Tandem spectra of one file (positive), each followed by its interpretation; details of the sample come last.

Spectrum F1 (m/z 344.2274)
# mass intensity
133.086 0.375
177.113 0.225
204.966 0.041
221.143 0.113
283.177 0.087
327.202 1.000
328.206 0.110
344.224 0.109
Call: C14H30O8, seen as [M+NH4]+; assigned to heptaethylene glycol, OCCOCCOCCOCCOCCOCCOCCO. Likely class: Organooxygen compounds. It comes off at 123 s.
Annotated peaks: 133.086 C6H13O3+ from *CCOCCOCCO | 327.202 C14H31O8+ (loss of NH3) | 344.224 C14H34NO8+ precursor
Candidates for C14H30O8 [M+NH4]+, with the chance of each: heptaethylene glycol, OCCOCCOCCOCCOCCOCCOCCO (0.96) | not listed (0.04)

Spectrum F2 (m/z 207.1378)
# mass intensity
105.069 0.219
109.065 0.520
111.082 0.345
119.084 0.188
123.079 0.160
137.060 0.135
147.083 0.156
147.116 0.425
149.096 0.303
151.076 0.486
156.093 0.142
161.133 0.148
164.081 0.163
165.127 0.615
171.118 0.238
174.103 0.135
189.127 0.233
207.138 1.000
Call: Composition C13H19O2+; not identified further. It comes off at 191 s.
Annotated peaks: 105.069 C8H9+ | 109.065 C7H9O+ (loss of C6H10O) | 137.060 C8H9O2+ (loss of C5H10) | 147.116 C11H15+ (loss of C2H4O2) | 149.096 C10H13O+ (loss of C3H6O) | 151.076 C9H11O2+ (loss of C4H8) | 156.093 C12H12+• | 161.133 C12H17+ (loss of CH2O2) | 165.127 C11H17O+ (loss of C2H2O) | 171.118 C13H15+ (loss of 2 H2O) | 174.103 C12H14O+• | 189.127 C13H17O+ (loss of H2O) | 207.138 C13H19O2+ precursor
Candidates for C13H18O2 [M+H]+, with the chance of each: 4-Oxo-b-ionone, CC(=O)C=CC1=C(C)C(=O)CCC1(C)C (0.06) | CC1=CCC2(O1)C(C)=CC(=O)CC2(C)C (0.04) | 3,5,5-trimethyl-4-[(E)-3-oxobut-1-enyl]cyclohex-3-en-1-one, CC(=O)C=CC1=C(C)CC(=O)CC1(C)C (0.04) | not listed (0.86)

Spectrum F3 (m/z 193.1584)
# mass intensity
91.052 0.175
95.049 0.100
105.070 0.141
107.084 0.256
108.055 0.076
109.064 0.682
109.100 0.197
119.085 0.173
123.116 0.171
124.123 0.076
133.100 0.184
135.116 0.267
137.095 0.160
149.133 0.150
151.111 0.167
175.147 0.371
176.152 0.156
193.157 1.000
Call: Composition C13H21O+; not identified further. It comes off at 297 s.
Annotated peaks: 95.049 C6H7O+ (loss of C7H14) | 105.070 C8H9+ (loss of C5H12O) | 109.064 C7H9O+ (loss of C6H12) | 119.085 C9H11+ (loss of C4H10O) | 123.116 C9H15+ (loss of C4H6O) | 133.100 C10H13+ (loss of C3H8O) | 135.116 C10H15+ (loss of C3H6O) | 137.095 C9H13O+ (loss of C4H8) | 149.133 C11H17+ (loss of C2H4O) | 151.111 C10H15O+ (loss of C3H6) | 175.147 C13H19+ (loss of H2O) | 193.157 C13H21O+ precursor
Candidates for C13H20O [M+H]+, with the chance of each: Ionone, CC(=O)C=CC1C(C)=CCCC1(C)C (0.39) | pseudoionone, CC(=O)C=CC=C(C)CCC=C(C)C (0.10) | 7-methyl-4-propan-2-yl-1,3,3a,4,5,7a-hexahydroinden-2-one, CC1=CCC(C(C)C)C2CC(=O)CC12 (0.04) | not listed (0.47)

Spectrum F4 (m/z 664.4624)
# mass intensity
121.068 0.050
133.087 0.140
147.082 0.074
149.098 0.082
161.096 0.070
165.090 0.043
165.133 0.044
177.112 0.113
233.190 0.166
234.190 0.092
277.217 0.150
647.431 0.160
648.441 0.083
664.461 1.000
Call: C34H66NO11+; most likely C34H62O11 as [M+NH4]+. No structure assigned. It comes off at 322 s.
Annotated peaks: 133.087 C6H13O3+ | 161.096 C11H13O+ | 165.090 C10H13O2+ | 177.112 C8H17O4+ | 233.190 C16H25O+ | 277.217 C18H29O2+ | 664.461 C34H66NO11+ precursor
Candidates for C34H62O11 [M+NH4]+, with the chance of each: Oxtoxynol-10, CC(C)(C)CC(C)(C)c1ccc(OCCOCCOCCOCCOCCOCCOCCOCCOCCOCCO)cc1 (0.18) | CCCCCCCCc1ccc(OCCOCCOCCOCCOCCOCCOCCOCCOCCOCCO)cc1 (0.09) | not listed (0.73)

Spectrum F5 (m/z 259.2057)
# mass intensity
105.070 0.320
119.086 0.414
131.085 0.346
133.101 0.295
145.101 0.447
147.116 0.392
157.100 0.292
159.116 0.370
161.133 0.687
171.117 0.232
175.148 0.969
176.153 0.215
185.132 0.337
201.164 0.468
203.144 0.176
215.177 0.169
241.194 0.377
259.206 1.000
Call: Composition C18H27O+; not identified further. It comes off at 450 s.
Annotated peaks: 105.070 C8H9+ | 119.086 C9H11+ | 131.085 C10H11+ | 133.101 C10H13+ | 145.101 C11H13+ | 147.116 C11H15+ | 159.116 C12H15+ | 161.133 C12H17+ (loss of C6H10O) | 171.117 C13H15+ (loss of C5H12O) | 175.148 C13H19+ (loss of C5H8O) | 185.132 C14H17+ (loss of C4H10O) | 201.164 C15H21+ (loss of C3H6O) | 203.144 C14H19O+ (loss of C4H8) | 241.194 C18H25+ (loss of H2O) | 259.206 C18H27O+ precursor

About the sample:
Species: Cyanobacteria
Acquired on: maXis
Data set: Cyanobacteria Plate 32 33 34
